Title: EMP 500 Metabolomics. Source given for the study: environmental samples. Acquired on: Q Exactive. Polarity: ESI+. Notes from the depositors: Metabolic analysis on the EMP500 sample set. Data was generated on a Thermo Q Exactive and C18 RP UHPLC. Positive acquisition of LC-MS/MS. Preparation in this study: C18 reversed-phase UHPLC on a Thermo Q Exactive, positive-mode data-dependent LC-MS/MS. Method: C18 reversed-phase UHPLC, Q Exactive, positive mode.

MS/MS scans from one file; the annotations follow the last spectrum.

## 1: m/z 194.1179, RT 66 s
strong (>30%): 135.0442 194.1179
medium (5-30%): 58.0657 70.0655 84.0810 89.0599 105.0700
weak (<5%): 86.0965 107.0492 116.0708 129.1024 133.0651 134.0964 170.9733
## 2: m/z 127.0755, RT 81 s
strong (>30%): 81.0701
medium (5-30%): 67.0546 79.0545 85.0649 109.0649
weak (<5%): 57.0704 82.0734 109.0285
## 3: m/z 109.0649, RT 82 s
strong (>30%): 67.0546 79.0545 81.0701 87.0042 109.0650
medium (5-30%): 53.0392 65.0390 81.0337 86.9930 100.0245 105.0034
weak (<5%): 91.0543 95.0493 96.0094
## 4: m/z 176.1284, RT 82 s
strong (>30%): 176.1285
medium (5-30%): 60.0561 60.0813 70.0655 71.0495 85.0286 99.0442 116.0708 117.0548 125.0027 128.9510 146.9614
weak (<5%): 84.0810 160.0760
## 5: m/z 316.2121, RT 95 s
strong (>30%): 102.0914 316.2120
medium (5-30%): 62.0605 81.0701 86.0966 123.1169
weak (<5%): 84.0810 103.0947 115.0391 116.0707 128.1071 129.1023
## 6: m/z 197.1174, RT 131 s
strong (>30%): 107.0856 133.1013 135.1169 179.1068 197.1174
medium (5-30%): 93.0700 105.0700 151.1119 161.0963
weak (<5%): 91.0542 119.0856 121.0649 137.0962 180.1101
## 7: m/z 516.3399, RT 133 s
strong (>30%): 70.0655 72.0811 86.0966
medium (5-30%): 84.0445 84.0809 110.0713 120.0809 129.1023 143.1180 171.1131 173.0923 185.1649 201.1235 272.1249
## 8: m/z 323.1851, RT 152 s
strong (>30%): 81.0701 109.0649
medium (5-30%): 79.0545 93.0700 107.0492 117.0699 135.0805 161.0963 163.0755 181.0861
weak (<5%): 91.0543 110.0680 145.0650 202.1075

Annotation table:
1 (194.1179): Ion formula C11H16NO2+; adduct and structure open. (p = 1.00).
Candidates for C11H15NO2 [M+H]+, with the chance of each: 3,4-Methylenedioxy-N-methylamphetamine (MDMA), CNC(C)Cc1ccc2c(c1)OCO2, p=0.17; 1-(1,3-benzodioxol-4-yl)-N-methylpropan-2-amine, CNC(C)Cc1cccc2c1OCO2, p=0.06; 1,3-Benzodioxolylbutanamine, CCC(N)Cc1ccc2c(c1)OCO2, p=0.04; not listed, p=0.73
2 (127.0755): Ion formula C7H11O2+; adduct and structure open. (p = 1.00)
3 (109.0649): Ion formula C7H9O+; adduct and structure open. (p = 1.00)
4 (176.1284): Ion formula C8H18NO3+; adduct and structure open.
5 (316.2121): Ion C16H30NO5+, likely [M+H]+ of C16H29NO5; structure open. Class: Fatty Acyls.
Candidates for C16H29NO5 [M+H]+, with the chance of each: COC(=O)CCC(=O)OCCN1C(C)(C)CC(O)CC1(C)C, p=0.11; CC1(C)CC(OC(=O)CCCC(=O)O)CC(C)(C)N1CCO (in silico), p=0.03; COC(=O)CCC(=O)OC1CC(C)(C)N(CCO)C(C)(C)C1 (in silico), p=0.03; not listed, p=0.83
6 (197.1174): Level 2: Loliolide | C11H16O3 | [M+H]+ | CC1(C)CC(O)CC2(C)OC(=O)C=C12
7 (516.3399): Ion C24H46N5O7+, likely [M+H]+ of C24H45N5O7; structure open.
8 (323.1851): Ion C18H27O5+, likely [M+H]+ of C18H26O5; structure open.
